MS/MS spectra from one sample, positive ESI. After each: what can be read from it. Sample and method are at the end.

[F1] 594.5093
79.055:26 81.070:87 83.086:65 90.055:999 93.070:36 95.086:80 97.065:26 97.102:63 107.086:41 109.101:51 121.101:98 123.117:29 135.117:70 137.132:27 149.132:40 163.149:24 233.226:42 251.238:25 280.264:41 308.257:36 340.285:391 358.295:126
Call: Ion C36H68NO5+, likely [M+H]+ of C36H67NO5; structure open. (p = 0.98). tR 11.9 min.
Annotated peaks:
  358.295 C20H40NO4+
  340.285 C20H38NO3+
  280.264 C18H34NO+
  233.226 C17H29+
  135.117 C10H15+
  109.101 C8H13+
  107.086 C8H11+
  97.102 C7H13+
  95.086 C7H11+
  90.055 C3H8NO2+
  83.086 C6H11+
  81.070 C6H9+
Chance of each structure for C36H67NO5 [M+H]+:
  19% COC(=O)CNC(=O)CC(CCCCCCCCCCCC(C)C)OC(=O)CCC=CCCCCCCCCC(C)C (in silico)
  81% something else

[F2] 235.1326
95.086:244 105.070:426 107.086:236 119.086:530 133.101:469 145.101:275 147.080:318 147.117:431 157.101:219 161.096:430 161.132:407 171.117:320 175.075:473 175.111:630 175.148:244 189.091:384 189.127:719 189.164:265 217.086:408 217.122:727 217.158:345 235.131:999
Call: Level 3: related to the [M+H]+ ion of Damsin, C=C1C(=O)OC2C1CCC(C)C1CCC(=O)C12C, with -CH2 (-14.0157 Da). Ion C14H19O3+, neutral C14H18O3. The scaffold is a hypothesis. tR 13.9 min.
Annotated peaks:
  235.131 C14H19O3+ (precursor)
  217.122 C14H17O2+ (loss of H2O)
  189.127 C13H17O+ (loss of CH2O2)
  189.091 C12H13O2+ (loss of C2H6O)
  175.075 C11H11O2+ (loss of C3H8O)
  171.117 C13H15+ (loss of CH2O2 + H2O)
  161.132 C12H17+ (loss of C2H2O3)
  147.117 C11H15+ (loss of C3H4O3)
  147.080 C10H11O+ (loss of C4H8O2)
  119.086 C9H11+ (loss of C5H8O3)
  107.086 C8H11+ (loss of C6H8O3)
  105.070 C8H9+ (loss of C6H10O3)
  95.086 C7H11+ (loss of C7H8O3)

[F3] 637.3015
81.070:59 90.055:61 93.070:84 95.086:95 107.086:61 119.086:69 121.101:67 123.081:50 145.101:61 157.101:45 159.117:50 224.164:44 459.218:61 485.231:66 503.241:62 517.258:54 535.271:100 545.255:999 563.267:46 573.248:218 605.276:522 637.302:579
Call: Ion C37H41N4O6+, likely [M+H]+ of C37H40N4O6; structure open. (p = 0.97). tR 11.7 min.
Annotated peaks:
  637.302 C37H41N4O6+ (precursor)
  605.276 C36H37N4O5+ (loss of CH4O)
  573.248 C35H33N4O4+ (loss of C2H8O2)
  545.255 C34H33N4O3+ (loss of C3H8O3)
  535.271 C33H35N4O3+ (loss of C4H6O3)
  517.258 C32H37O6+ (loss of C5H4N4)
  485.231 C31H33O5+ (loss of C6H8N4O)
  459.218 C30H27N4O+ (loss of C7H14O5)
  224.164 C13H22NO2+
  119.086 C9H11+
  107.086 C8H11+
  95.086 C7H11+
  93.070 C7H9+
  90.055 C3H8NO2+
  81.070 C6H9+

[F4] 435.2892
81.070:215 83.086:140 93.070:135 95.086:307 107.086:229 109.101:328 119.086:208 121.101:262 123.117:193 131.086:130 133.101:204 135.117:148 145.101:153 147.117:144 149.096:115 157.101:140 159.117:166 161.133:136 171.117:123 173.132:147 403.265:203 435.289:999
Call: Ion formula C29H39O3+; adduct and structure open. (p = 0.97). tR 11.3 min.
Annotated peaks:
  435.289 C29H39O3+ (precursor)
  173.132 C13H17+
  171.117 C13H15+
  161.133 C12H17+
  147.117 C11H15+
  135.117 C10H15+
  131.086 C10H11+
  123.117 C9H15+
  119.086 C9H11+
  109.101 C8H13+
  107.086 C8H11+
  95.086 C7H11+
  93.070 C7H9+
  83.086 C6H11+
  81.070 C6H9+

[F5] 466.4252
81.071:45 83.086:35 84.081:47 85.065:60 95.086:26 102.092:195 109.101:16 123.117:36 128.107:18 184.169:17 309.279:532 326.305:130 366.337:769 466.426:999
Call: Ion C29H56NO3+, likely [M+H]+ of C29H55NO3; structure open. (p = 0.97). tR 12.7 min.
Annotated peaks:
  466.426 C29H56NO3+ (precursor)
  366.337 C23H44NO2+ (loss of C6H12O)
  326.305 C20H40NO2+ (loss of C9H16O)
  309.279 C20H37O2+ (loss of C9H19NO)
  123.117 C9H15+
  102.092 C5H12NO+
  85.065 C5H9O+
  84.081 C5H10N+
  83.086 C6H11+
  81.071 C6H9+
Chance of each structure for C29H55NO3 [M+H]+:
  17% CCCCCCCCC=CCCCCCCCC(=O)OCCN1C(C)(C)CC(O)CC1(C)C (in silico)
  83% something else

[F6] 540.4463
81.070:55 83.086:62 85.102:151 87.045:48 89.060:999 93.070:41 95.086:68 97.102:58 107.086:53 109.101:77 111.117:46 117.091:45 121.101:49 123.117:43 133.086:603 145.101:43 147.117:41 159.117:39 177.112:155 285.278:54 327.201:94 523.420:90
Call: Ion C28H62NO8+, likely [M+NH4]+ of C28H58O8; structure open. (p = 0.94). tR 11.2 min.
Annotated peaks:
  523.420 C28H59O8+ (loss of NH3)
  327.201 C14H31O8+
  285.278 C18H37O2+
  147.117 C11H15+
  123.117 C9H15+
  117.091 C6H13O2+
  111.117 C8H15+
  109.101 C8H13+
  107.086 C8H11+
  97.102 C7H13+
  95.086 C7H11+
  93.070 C7H9+
  87.045 C4H7O2+
  85.102 C6H13+
  83.086 C6H11+
  81.070 C6H9+
Chance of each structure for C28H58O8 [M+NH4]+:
  52% CCCCCCCCCCCCCCOCCOCCOCCOCCOCCOCCOCCO
  48% something else

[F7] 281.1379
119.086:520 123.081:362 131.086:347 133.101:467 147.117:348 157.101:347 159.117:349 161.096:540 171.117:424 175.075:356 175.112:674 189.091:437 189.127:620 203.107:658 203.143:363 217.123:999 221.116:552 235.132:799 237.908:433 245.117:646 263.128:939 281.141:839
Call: No confident match or formula. tR 13.8 min.

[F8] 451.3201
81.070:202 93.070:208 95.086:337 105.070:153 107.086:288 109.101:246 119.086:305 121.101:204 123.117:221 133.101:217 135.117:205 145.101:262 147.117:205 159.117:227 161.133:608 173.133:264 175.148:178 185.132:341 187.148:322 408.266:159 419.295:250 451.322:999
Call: Ion formula C30H43O3+; adduct and structure open. (p = 1.00). tR 12.0 min.
Annotated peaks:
  451.322 C30H43O3+ (precursor)
  419.295 C29H39O2+ (loss of CH4O)
  408.266 C27H36O3+•
  187.148 C14H19+
  185.132 C14H17+
  175.148 C13H19+
  173.133 C13H17+
  161.133 C12H17+
  147.117 C11H15+
  135.117 C10H15+
  123.117 C9H15+
  119.086 C9H11+
  109.101 C8H13+
  107.086 C8H11+
  105.070 C8H9+
  95.086 C7H11+
  93.070 C7H9+
  81.070 C6H9+

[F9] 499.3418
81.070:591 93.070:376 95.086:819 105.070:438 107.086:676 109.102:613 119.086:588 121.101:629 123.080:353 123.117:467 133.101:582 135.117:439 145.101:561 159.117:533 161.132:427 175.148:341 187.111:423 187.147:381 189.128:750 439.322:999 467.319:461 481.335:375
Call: Ion formula C31H47O5+; adduct and structure open. (p = 0.98). tR 11.3 min.
Annotated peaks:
  439.322 C29H43O3+ (loss of C2H4O2)
  189.128 C13H17O+
  187.147 C14H19+
  175.148 C13H19+
  161.132 C12H17+
  135.117 C10H15+
  123.117 C9H15+
  119.086 C9H11+
  109.102 C8H13+
  107.086 C8H11+
  105.070 C8H9+
  95.086 C7H11+
  93.070 C7H9+
  81.070 C6H9+

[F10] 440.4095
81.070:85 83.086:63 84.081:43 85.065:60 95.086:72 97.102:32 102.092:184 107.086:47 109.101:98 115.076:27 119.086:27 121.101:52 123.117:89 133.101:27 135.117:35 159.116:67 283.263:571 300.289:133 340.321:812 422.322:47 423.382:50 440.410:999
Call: Ion C27H54NO3+, likely [M+H]+ of C27H53NO3; structure open. (p = 0.92). tR 11.5 min.
Annotated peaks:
  440.410 C27H54NO3+ (precursor)
  423.382 C27H51O3+ (loss of NH3)
  340.321 C21H42NO2+ (loss of C6H12O)
  300.289 C18H38NO2+ (loss of C9H16O)
  283.263 C18H35O2+ (loss of C9H19NO)
  135.117 C10H15+
  123.117 C9H15+
  109.101 C8H13+
  107.086 C8H11+
  102.092 C5H12NO+
  95.086 C7H11+
  85.065 C5H9O+
  84.081 C5H10N+
  83.086 C6H11+
  81.070 C6H9+
Chance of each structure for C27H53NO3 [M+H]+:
  20% CCCCCCCCCCCCCCCC(=O)OCCN1C(C)(C)CC(O)CC1(C)C (in silico)
  80% something else

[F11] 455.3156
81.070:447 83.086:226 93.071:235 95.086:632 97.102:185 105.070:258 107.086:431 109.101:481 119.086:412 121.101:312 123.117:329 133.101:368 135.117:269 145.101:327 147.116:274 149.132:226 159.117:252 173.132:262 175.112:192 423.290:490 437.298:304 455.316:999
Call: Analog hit: enoxolone | CC1(C(=O)O)CCC2(C)CCC3(C)C(=CC(=O)C4C5(C)CCC(O)C(C)(C)C5CCC43C)C2C1 | [M+H-H2O]+ | delta +1.9793 | +O -CH2. That gives C29H43O4+. The link is tentative. tR 11.4 min.
Annotated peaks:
  455.316 C29H43O4+ (precursor)
  173.132 C13H17+
  149.132 C11H17+
  147.116 C11H15+
  135.117 C10H15+
  123.117 C9H15+
  119.086 C9H11+
  109.101 C8H13+
  107.086 C8H11+
  105.070 C8H9+
  95.086 C7H11+
  93.071 C7H9+
  83.086 C6H11+
  81.070 C6H9+

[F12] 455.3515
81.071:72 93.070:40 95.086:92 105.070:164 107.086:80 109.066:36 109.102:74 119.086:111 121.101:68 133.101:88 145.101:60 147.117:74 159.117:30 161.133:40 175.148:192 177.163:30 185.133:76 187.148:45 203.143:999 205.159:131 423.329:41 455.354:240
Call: Ion formula C30H47O3+; adduct and structure open. (p = 1.00). tR 12.0 min.
Annotated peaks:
  455.354 C30H47O3+ (precursor)
  205.159 C14H21O+
  203.143 C14H19O+
  187.148 C14H19+
  185.133 C14H17+
  175.148 C13H19+
  161.133 C12H17+
  147.117 C11H15+
  119.086 C9H11+
  109.102 C8H13+
  107.086 C8H11+
  105.070 C8H9+
  95.086 C7H11+
  93.070 C7H9+
  81.071 C6H9+

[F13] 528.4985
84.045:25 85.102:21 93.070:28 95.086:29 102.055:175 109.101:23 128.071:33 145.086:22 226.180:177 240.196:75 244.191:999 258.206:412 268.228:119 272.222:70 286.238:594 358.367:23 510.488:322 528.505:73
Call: Ion C32H66NO4+, likely [M+H]+ of C32H65NO4; structure open. (p = 0.80). tR 13.0 min.
Annotated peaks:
  528.505 C32H66NO4+ (precursor)
  510.488 C32H64NO3+ (loss of H2O)
  286.238 C16H32NO3+
  272.222 C15H30NO3+
  268.228 C16H30NO2+
  258.206 C14H28NO3+
  244.191 C13H26NO3+
  240.196 C14H26NO2+
  226.180 C13H24NO2+
  102.055 C4H8NO2+

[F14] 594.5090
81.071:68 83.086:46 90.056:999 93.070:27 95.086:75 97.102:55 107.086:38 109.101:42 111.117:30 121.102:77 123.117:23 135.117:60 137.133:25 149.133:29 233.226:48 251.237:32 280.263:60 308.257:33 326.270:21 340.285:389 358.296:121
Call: Ion C36H68NO5+, likely [M+H]+ of C36H67NO5; structure open. (p = 0.98). tR 12.4 min.
Annotated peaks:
  358.296 C20H40NO4+
  340.285 C20H38NO3+
  280.263 C18H34NO+
  233.226 C17H29+
  135.117 C10H15+
  109.101 C8H13+
  97.102 C7H13+
  95.086 C7H11+
  90.056 C3H8NO2+
  83.086 C6H11+
  81.071 C6H9+
Chance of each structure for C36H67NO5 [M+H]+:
  19% COC(=O)CNC(=O)CC(CCCCCCCCCCCC(C)C)OC(=O)CCC=CCCCCCCCCC(C)C (in silico)
  81% something else

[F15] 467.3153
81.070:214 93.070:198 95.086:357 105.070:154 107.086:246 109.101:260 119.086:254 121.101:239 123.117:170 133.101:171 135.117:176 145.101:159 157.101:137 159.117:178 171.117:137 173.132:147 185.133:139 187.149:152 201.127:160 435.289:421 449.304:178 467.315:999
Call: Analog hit: enoxolone | CC1(C(=O)O)CCC2(C)CCC3(C)C(=CC(=O)C4C5(C)CCC(O)C(C)(C)C5CCC43C)C2C1 | [M+H-H2O]+ | delta +13.9793 | +O -H2. That gives C30H43O4+. The link is tentative. tR 11.4 min.
Annotated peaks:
  467.315 C30H43O4+ (precursor)
  449.304 C30H41O3+ (loss of H2O)
  201.127 C14H17O+
  187.149 C14H19+
  185.133 C14H17+
  173.132 C13H17+
  171.117 C13H15+
  135.117 C10H15+
  123.117 C9H15+
  119.086 C9H11+
  109.101 C8H13+
  107.086 C8H11+
  105.070 C8H9+
  95.086 C7H11+
  93.070 C7H9+
  81.070 C6H9+

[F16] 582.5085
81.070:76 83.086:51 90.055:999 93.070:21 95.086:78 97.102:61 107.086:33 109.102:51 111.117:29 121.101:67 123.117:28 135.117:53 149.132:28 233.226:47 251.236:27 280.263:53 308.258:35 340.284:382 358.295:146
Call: Ion C35H68NO5+, likely [M+H]+ of C35H67NO5; structure open. (p = 0.99). tR 12.2 min.
Annotated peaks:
  358.295 C20H40NO4+
  340.284 C20H38NO3+
  280.263 C18H34NO+
  233.226 C17H29+
  135.117 C10H15+
  109.102 C8H13+
  97.102 C7H13+
  95.086 C7H11+
  90.055 C3H8NO2+
  83.086 C6H11+
  81.070 C6H9+
Chance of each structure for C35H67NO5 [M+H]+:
  20% COC(=O)CNC(=O)CC(CCCCCCCCCCCC(C)C)OC(=O)CCCCCCCCCCCC(C)C (in silico)
  80% something else

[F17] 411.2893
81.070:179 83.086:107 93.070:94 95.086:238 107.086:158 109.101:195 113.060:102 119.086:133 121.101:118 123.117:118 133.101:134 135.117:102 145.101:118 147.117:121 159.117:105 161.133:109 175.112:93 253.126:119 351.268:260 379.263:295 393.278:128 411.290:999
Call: Ion formula probably C27H39O3+. (p = 0.72). tR 11.2 min.
Annotated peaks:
  411.290 C27H39O3+ (precursor)
  379.263 C26H35O2+ (loss of CH4O)
  351.268 C25H35O+ (loss of C2H4O2)
  161.133 C12H17+
  147.117 C11H15+
  135.117 C10H15+
  123.117 C9H15+
  119.086 C9H11+
  113.060 C6H9O2+
  109.101 C8H13+
  107.086 C8H11+
  95.086 C7H11+
  93.070 C7H9+
  83.086 C6H11+
  81.070 C6H9+

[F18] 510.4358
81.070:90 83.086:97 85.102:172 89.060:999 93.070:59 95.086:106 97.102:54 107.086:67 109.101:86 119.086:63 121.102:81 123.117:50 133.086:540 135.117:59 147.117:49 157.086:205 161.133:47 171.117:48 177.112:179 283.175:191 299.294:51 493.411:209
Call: Ion C27H60NO7+, likely [M+NH4]+ of C27H56O7; structure open. (p = 0.96). tR 11.5 min.
Annotated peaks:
  493.411 C27H57O7+ (loss of NH3)
  283.175 C12H27O7+
  171.117 C13H15+
  161.133 C12H17+
  147.117 C11H15+
  135.117 C10H15+
  123.117 C9H15+
  119.086 C9H11+
  109.101 C8H13+
  107.086 C8H11+
  97.102 C7H13+
  95.086 C7H11+
  93.070 C7H9+
  85.102 C6H13+
  83.086 C6H11+
  81.070 C6H9+
Chance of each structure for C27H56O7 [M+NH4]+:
  52% CCCCCCCCCCCCCCCOCCOCCOCCOCCOCCOCCO
  48% something else

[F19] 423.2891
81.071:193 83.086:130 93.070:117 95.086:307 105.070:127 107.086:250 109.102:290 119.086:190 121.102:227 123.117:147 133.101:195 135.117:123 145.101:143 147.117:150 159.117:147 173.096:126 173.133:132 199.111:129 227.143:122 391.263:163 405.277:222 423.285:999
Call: Unassigned. tR 11.3 min.

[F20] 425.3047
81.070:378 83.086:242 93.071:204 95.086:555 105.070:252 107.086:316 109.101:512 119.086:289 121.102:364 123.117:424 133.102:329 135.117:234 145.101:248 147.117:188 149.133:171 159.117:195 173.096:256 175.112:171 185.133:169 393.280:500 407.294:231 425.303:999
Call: Ion formula C28H41O3+; adduct and structure open. (p = 0.99). tR 11.5 min.
Annotated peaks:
  425.303 C28H41O3+ (precursor)
  407.294 C28H39O2+ (loss of H2O)
  185.133 C14H17+
  149.133 C11H17+
  147.117 C11H15+
  135.117 C10H15+
  123.117 C9H15+
  119.086 C9H11+
  109.101 C8H13+
  107.086 C8H11+
  105.070 C8H9+
  95.086 C7H11+
  93.071 C7H9+
  83.086 C6H11+
  81.070 C6H9+

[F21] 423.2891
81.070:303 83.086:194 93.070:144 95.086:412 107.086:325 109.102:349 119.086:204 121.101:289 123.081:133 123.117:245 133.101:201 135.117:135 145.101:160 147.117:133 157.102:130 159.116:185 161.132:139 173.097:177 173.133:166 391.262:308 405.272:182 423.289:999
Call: Ion formula C28H39O3+; adduct and structure open. (p = 1.00). tR 11.4 min.
Annotated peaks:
  423.289 C28H39O3+ (precursor)
  391.262 C27H35O2+ (loss of CH4O)
  173.133 C13H17+
  161.132 C12H17+
  147.117 C11H15+
  135.117 C10H15+
  123.117 C9H15+
  119.086 C9H11+
  109.102 C8H13+
  107.086 C8H11+
  95.086 C7H11+
  93.070 C7H9+
  83.086 C6H11+
  81.070 C6H9+

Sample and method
Source given for the study: environmental samples
Instrument: Q Exactive
Preparation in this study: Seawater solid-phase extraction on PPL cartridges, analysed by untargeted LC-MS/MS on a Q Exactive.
Material: coastal sea water DOM
Extract: PPL solid-phase extraction
Data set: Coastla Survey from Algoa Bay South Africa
